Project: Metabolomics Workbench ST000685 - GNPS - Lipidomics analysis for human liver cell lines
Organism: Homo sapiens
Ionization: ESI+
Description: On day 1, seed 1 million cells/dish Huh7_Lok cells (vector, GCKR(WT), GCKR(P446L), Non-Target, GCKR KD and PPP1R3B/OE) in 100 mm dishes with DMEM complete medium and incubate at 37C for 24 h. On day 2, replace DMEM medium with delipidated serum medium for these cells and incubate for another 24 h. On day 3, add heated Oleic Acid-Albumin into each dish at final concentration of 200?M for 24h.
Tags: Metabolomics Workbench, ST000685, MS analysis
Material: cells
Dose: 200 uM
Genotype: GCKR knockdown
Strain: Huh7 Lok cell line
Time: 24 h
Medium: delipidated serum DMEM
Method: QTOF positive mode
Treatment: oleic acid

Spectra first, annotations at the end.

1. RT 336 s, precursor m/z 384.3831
intense (>50%): 384.3833 [C24H50NO2+ (precursor)]. moderate (10-50%): 282.3145 [C19H40N+] 366.3733 [C24H48NO+ (loss of H2O)]. faint (<10%): 59.0512 142.1213 [C8H16NO+] 280.3010 [C19H38N+] 293.1775 296.3275 298.3095 [C19H40NO+ (loss of C5H10O)] 302.1428 326.3410 [C21H44NO+ (loss of C3H6O)] 367.2644 367.3710.
2. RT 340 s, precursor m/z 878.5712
intense (>50%): 878.5671 [C45H85NO13P+ (precursor)]. moderate (10-50%): 184.0724 [C5H15NO4P+] 601.5177 [C39H69O4+]. faint (<10%): 313.2714 536.5034 [C34H66NO3+] 695.4893 791.4555 819.4813 820.5109 860.6091 861.5496 [C45H82O13P+ (loss of NH3)].
3. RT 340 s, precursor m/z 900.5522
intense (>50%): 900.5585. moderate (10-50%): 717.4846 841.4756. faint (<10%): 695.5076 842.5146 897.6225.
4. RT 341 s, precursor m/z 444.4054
intense (>50%): 185.1161 [C10H17O3+] 427.3767 [C26H51O4+ (loss of NH3)]. moderate (10-50%): 139.1111 [C9H15O+] 203.1268 [C10H19O4+] 315.2520 [C18H35O4+] 444.4039 [C26H54NO4+ (precursor)]. faint (<10%): 57.0719 69.0698 71.0889 88.1132 93.0707 109.1016 111.0428 113.1316 121.1005 [C9H13+] 151.1146 177.1242 297.2408 427.3351.
5. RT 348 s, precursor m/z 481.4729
intense (>50%): 481.4732 [C30H61N2O2+ (precursor)]. moderate (10-50%): 226.2160 [C14H28NO+] 281.2953 [C18H37N2+] 282.2790 [C18H36NO+] 299.3062 [C18H39N2O+]. faint (<10%): 210.1840 225.2301 243.2442 [C14H31N2O+] 253.2629 [C16H33N2+] 254.2476 [C16H32NO+] 271.2753 [C16H35N2O+] 431.3853 463.4583 [C30H59N2O+ (loss of H2O)].
6. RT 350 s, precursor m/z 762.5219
intense (>50%): 577.5181 [C37H69O4+] 762.5206 [C40H77NO10P+ (precursor)]. moderate (10-50%): 621.4861 [C34H70O7P+]. faint (<10%): 184.0721 [C5H15NO4P+] 185.0780 265.2534 326.2678 575.6921 704.5754.
7. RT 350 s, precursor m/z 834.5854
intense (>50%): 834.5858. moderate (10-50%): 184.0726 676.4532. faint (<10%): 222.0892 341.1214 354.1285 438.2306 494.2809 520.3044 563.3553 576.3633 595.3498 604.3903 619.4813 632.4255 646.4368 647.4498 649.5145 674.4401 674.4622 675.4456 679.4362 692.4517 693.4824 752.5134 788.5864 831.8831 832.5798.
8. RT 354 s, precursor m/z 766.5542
intense (>50%): 577.5170 [C37H69O4+]. moderate (10-50%): 707.4576. faint (<10%): 184.0713 313.2762 339.2899 561.4919 583.4670 625.5126 [C34H74O7P+] 666.4951 725.5563 725.5701 727.5559 749.5361 [C40H78O10P+ (loss of NH3)] 752.5142.
9. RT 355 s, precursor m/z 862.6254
intense (>50%): 677.5510 [C38H77O9+]. moderate (10-50%): 520.5065 [C34H66NO2+] 844.6144 [C46H86NO12+ (loss of H2O)] 862.6216 [C46H88NO13+ (precursor)]. faint (<10%): 264.2670 [C18H34N+] 282.2807 367.3173 502.4972 538.5225 [C34H68NO3+] 551.5490 612.1854 682.5553 731.5453 778.3776 780.5338 802.4616 802.5495 803.5398 804.5416 [C42H78NO13+ (loss of C4H10)].
10. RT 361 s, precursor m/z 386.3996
intense (>50%): 386.3967 [C24H52NO2+ (precursor)]. moderate (10-50%): 282.3150 [C19H40N+] 284.3301 [C19H42N+] 300.3251 [C19H42NO+ (loss of C5H10O)] 368.3877 [C24H50NO+ (loss of H2O)]. faint (<10%): 55.0574 57.0715 58.0679 69.0750 85.0643 [C5H9O+] 119.0867 161.1318 201.1606 215.1782 286.2631 368.3484 369.1346 369.3497 369.3932.
11. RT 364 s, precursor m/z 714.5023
intense (>50%): 573.4866 [C37H65O4+] 714.5060 [C39H73NO8P+ (precursor)]. moderate (10-50%): 184.0730 [C5H15NO4P+]. faint (<10%): 185.0804 311.2617 337.2754 339.2896 531.4877 571.6237 655.3673.
12. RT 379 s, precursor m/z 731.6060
intense (>50%): 184.0737 [C5H15NO4P+] 731.6046 [C41H84N2O6P+ (precursor)]. faint (<10%): 125.0000 729.2375.
13. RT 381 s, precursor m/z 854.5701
intense (>50%): 854.5648 [C48H82NNaO8P+ (precursor)]. moderate (10-50%): 671.4985 795.4909 [C45H73NaO8P+ (loss of C3H9N)]. faint (<10%): 146.9824 [C2H5NaO4P+] 184.0737 649.5195 832.5801.
14. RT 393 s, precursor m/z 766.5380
intense (>50%): 625.5175 [C41H69O4+]. moderate (10-50%): 339.2891 [C21H39O3+] 766.5366 [C43H77NO8P+ (precursor)]. faint (<10%): 203.1785 330.2785.
15. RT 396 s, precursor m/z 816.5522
intense (>50%): 816.5598 [C47H79NO8P+ (precursor)]. moderate (10-50%): 631.5620 [C41H75O4+] 675.5326 [C45H71O4+]. faint (<10%): 184.0729 [C5H15NO4P+] 365.3052 573.4824 601.5193 627.5333 630.5529 633.5427 673.3564 756.5502 757.5383 758.5657.
16. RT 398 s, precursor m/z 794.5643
intense (>50%): 794.5648 [C43H82NNaO8P+ (precursor)]. moderate (10-50%): 611.4976 653.5390 735.4929 [C40H73NaO8P+ (loss of C3H9N)]. faint (<10%): 146.9810 [C2H5NaO4P+] 184.0719 589.5175 651.5342 652.5381 736.5728 756.5474 757.5481.
17. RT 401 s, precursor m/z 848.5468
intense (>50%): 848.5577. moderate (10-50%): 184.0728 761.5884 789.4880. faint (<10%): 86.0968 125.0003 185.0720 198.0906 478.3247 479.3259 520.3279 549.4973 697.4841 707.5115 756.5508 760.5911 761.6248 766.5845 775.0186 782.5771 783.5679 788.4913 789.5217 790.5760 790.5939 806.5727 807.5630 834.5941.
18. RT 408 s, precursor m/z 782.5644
intense (>50%): 782.5656 [C42H82NNaO8P+ (precursor)]. moderate (10-50%): 599.4999 723.4928 [C39H73NaO8P+ (loss of C3H9N)]. faint (<10%): 146.9813 [C2H5NaO4P+] 184.0726 577.5187 780.0415.
19. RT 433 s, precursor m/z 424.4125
intense (>50%): 424.4147 [C27H54NO2+ (precursor)]. moderate (10-50%): 338.3775 [C23H48N+ (loss of C4H6O2)] 382.4037 [C25H52NO+ (loss of C2H2O)]. faint (<10%): 70.0672 101.0604 354.3712 364.3919 [C25H50N+ (loss of C2H4O2)] 368.3872 380.3869.
20. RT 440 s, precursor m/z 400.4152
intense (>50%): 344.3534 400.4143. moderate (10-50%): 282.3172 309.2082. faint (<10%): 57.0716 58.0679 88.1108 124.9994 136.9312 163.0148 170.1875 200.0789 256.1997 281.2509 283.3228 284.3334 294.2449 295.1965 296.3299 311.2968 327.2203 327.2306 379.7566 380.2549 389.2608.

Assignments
1 (384.3831): The ion is C24H50NO2+.
2 (878.5712): The ion is C45H85NO13P+. Likely class: Glycerophospholipids. (p = 0.95)
3 (900.5522): The ion is C45H84NNaO13P+. Another ion of the same compound would help confirm this. (p = 0.92)
4 (444.4054): The ion is C26H54NO4+.
5 (481.4729): Likely formula C30H60N2O2 ([M+H]+, ion C30H61N2O2+). (p = 0.95).
Structure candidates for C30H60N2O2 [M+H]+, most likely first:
- 18% CCCCCCCCCCCCCCCC(=O)NCCNC(=O)CCCCCCCCCCC (in silico)
- 82% none of these
6 (762.5219): The ion is C40H77NO10P+.
7 (834.5854): Unassigned.
8 (766.5542): PG 34:1, C40H77O10P, [M+NH4]+; phosphatidylglycerol (or its isomer BMP) by its class-specific fragments. Sum composition; the individual chains are not resolved.
9 (862.6254): Likely formula C46H87NO13 ([M+H]+, ion C46H88NO13+).
10 (386.3996): The ion is C24H52NO2+. (p = 0.99)
11 (714.5023): The ion is C39H73NO8P+. Likely class: Glycerophospholipids.
12 (731.6060): The ion is C41H84N2O6P+.
13 (854.5701): Likely formula C48H82NO8P ([M+Na]+, ion C48H82NNaO8P+).
14 (766.5380): The ion is C43H77NO8P+. (p = 1.00)
15 (816.5522): Level 4: C47H79NO8P+.
16 (794.5643): The ion is C43H82NNaO8P+. Likely class: Glycerophospholipids. (p = 0.91)
17 (848.5468): No confident match or formula.
18 (782.5644): The ion is C42H82NNaO8P+.
19 (424.4125): The ion is C27H54NO2+.
20 (400.4152): Unassigned.
